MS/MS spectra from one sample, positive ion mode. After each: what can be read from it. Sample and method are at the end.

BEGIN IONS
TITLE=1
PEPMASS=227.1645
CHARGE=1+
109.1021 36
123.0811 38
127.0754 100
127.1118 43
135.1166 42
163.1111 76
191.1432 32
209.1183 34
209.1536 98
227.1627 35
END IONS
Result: Composition C13H23O3+; not identified further. It comes off at 230 s.
Assigned peaks: m/z 227.1627 precursor; m/z 209.1536 C13H21O2+ (loss of H2O); m/z 191.1432 C13H19O+ (loss of 2 H2O); m/z 163.1111 C11H15O+ (loss of C2H8O2); m/z 135.1166 C10H15+ (loss of C3H8O3); m/z 127.1118 C8H15O+ (loss of C5H8O2); m/z 127.0754 C7H11O2+ (loss of C6H12O); m/z 123.0811 C8H11O+ (loss of C5H12O2); m/z 109.1021 C8H13+ (loss of C5H10O3)

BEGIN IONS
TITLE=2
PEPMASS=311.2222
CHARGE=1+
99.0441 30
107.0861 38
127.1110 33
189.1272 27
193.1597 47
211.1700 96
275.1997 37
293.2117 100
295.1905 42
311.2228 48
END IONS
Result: Composition C18H31O4+; not identified further. It comes off at 245 s.
Assigned peaks: m/z 311.2228 precursor; m/z 295.1905 C17H27O4+ (loss of CH4); m/z 293.2117 C18H29O3+ (loss of H2O); m/z 275.1997 C18H27O2+ (loss of 2 H2O); m/z 211.1700 C13H23O2+ (loss of C5H8O2); m/z 193.1597 C13H21O+ (loss of C5H10O3); m/z 127.1110 C8H15O+ (loss of C10H16O3); m/z 107.0861 C8H11+; m/z 99.0441 C5H7O2+

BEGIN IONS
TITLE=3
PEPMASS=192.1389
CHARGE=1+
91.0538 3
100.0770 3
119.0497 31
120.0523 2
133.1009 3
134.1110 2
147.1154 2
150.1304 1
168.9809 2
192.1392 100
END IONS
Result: Composition C12H18NO+; not identified further. Class: Benzene and substituted derivatives. It comes off at 270 s.
Assigned peaks: m/z 192.1392 precursor; m/z 133.1009 C10H13+ (loss of C2H5NO); m/z 119.0497 C8H7O+ (loss of C4H11N); m/z 91.0538 C7H7+ (loss of C5H11NO)

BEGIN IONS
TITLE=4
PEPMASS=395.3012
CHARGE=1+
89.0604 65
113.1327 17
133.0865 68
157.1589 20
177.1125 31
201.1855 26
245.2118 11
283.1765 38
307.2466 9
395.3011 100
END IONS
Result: Ion C20H43O7+, likely [M+H]+ of C20H42O7; structure open. Class: Organooxygen compounds. It comes off at 330 s.
Structure candidates for C20H42O7 [M+H]+, most likely first: 0.27 CCCCCCCCOCCOCCOCCOCCOCCOCCO; 0.73 none of these
Assigned peaks: m/z 395.3011 precursor; m/z 307.2466 C16H35O5+ (loss of C4H8O2); m/z 283.1765 C12H27O7+ (loss of C8H16); m/z 245.2118 C14H29O3+ (loss of C6H14O4); m/z 201.1855 C12H25O2+ (loss of C8H18O5); m/z 177.1125 C8H17O4+; m/z 157.1589 C10H21O+; m/z 133.0865 C6H13O3+; m/z 113.1327 C8H17+; m/z 89.0604 C4H9O2+

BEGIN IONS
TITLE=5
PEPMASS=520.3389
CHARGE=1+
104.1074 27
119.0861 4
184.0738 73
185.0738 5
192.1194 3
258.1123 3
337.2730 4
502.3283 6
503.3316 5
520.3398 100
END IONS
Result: [M+H]+ of LPC 18:2, C26H50NO7P (rule-based lipid annotation). It comes off at 357 s.
Assigned peaks: m/z 520.3398 precursor; m/z 502.3283 C26H49NO6P+ (loss of H2O); m/z 337.2730 C21H37O3+ (loss of C5H14NO4P); m/z 258.1123 C15H16NO3+; m/z 184.0738 C5H15NO4P+; m/z 119.0861 C9H11+; m/z 104.1074 C5H14NO+

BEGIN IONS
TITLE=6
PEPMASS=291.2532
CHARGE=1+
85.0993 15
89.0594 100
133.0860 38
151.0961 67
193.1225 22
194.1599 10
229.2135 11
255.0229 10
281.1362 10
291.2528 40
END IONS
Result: Ion C16H35O4+, likely [M+H]+ of C16H34O4; structure open. Class: Organooxygen compounds. It comes off at 378 s.
Structure candidates for C16H34O4 [M+H]+, most likely first: 0.38 2-[2-(2-decoxyethoxy)ethoxy]ethanol, CCCCCCCCCCOCCOCCOCCO; 0.04 2-[2-[2-(3-methylnonoxy)ethoxy]ethoxy]ethanol, CCCCCCC(C)CCOCCOCCOCCO; 0.04 2-[2-[2-(6-methylnonoxy)ethoxy]ethoxy]ethanol, CCCC(C)CCCCCOCCOCCOCCO; 0.04 2-[2-[2-(7-methylnonoxy)ethoxy]ethoxy]ethanol, CCC(C)CCCCCCOCCOCCOCCO; 0.50 none of these
Assigned peaks: m/z 291.2528 precursor; m/z 151.0961 C6H15O4+ (loss of C10H20)

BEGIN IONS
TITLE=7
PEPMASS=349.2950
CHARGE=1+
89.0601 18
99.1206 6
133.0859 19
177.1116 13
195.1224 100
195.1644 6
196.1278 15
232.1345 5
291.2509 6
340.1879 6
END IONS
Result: Ion C19H41O5+, likely [M+H]+ of C19H40O5; structure open. Class: Organooxygen compounds. It comes off at 393 s.
Structure candidates for C19H40O5 [M+H]+, most likely first: 0.29 2-[2-[2-(2-undecoxyethoxy)ethoxy]ethoxy]ethanol, CCCCCCCCCCCOCCOCCOCCOCCO; 0.07 2-[2-[2-[2-(2-methyldecoxy)ethoxy]ethoxy]ethoxy]ethanol, CCCCCCCCC(C)COCCOCCOCCOCCO; 0.06 2-[2-[2-[2-(3-methyldecoxy)ethoxy]ethoxy]ethoxy]ethanol, CCCCCCCC(C)CCOCCOCCOCCOCCO; 0.05 2-[2-[2-(2-undecan-5-yloxyethoxy)ethoxy]ethoxy]ethanol, CCCCCCC(CCCC)OCCOCCOCCOCCO; 0.03 2-[2-[2-[2-(2-ethylnonoxy)ethoxy]ethoxy]ethoxy]ethanol, CCCCCCCC(CC)COCCOCCOCCOCCO; 0.50 none of these
Assigned peaks: m/z 195.1224 C8H19O5+ (loss of C11H22)

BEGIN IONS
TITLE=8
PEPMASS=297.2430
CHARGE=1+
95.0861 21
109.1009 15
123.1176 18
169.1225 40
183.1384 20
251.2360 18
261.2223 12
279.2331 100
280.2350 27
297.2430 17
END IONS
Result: Composition C18H33O3+; not identified further. It comes off at 399 s.
Assigned peaks: m/z 297.2430 precursor; m/z 279.2331 C18H31O2+ (loss of H2O); m/z 261.2223 C18H29O+ (loss of 2 H2O); m/z 251.2360 C17H31O+ (loss of CH2O2); m/z 183.1384 C11H19O2+ (loss of C7H14O); m/z 169.1225 C10H17O2+ (loss of C8H16O); m/z 123.1176 C9H15+ (loss of C9H18O3); m/z 109.1009 C8H13+ (loss of C10H20O3); m/z 95.0861 C7H11+

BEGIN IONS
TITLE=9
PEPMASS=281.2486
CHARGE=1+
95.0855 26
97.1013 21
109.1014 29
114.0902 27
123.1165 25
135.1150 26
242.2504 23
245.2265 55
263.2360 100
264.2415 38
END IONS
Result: Composition C18H33O2+; not identified further. It comes off at 423 s.
Assigned peaks: m/z 263.2360 C18H31O+ (loss of H2O); m/z 245.2265 C18H29+ (loss of 2 H2O); m/z 123.1165 C9H15+ (loss of C9H18O2); m/z 109.1014 C8H13+ (loss of C10H20O2); m/z 97.1013 C7H13+ (loss of C11H20O2); m/z 95.0855 C7H11+ (loss of C11H22O2)

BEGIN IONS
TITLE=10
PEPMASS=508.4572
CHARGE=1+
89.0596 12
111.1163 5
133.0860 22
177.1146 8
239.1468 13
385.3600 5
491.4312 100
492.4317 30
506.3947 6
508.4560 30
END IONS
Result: Ion C28H62NO6+, likely [M+NH4]+ of C28H58O6; structure open. Class: Organooxygen compounds. It comes off at 535 s.
Structure candidates for C28H58O6 [M+NH4]+, most likely first: 0.44 2-[2-[2-[2-(2-octadecoxyethoxy)ethoxy]ethoxy]ethoxy]ethanol, CCCCCCCCCCCCCCCCCCOCCOCCOCCOCCOCCO; 0.56 none of these
Assigned peaks: m/z 508.4560 precursor; m/z 491.4312 C28H59O6+ (loss of NH3); m/z 111.1163 C8H15+

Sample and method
Listed for the study as a whole: Homo sapiens, environmental samples
Acquired on: maXis
Preparation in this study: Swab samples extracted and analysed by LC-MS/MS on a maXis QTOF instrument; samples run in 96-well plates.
Material: house wall surface
Title: Amazon skin and environmental samples
Accession: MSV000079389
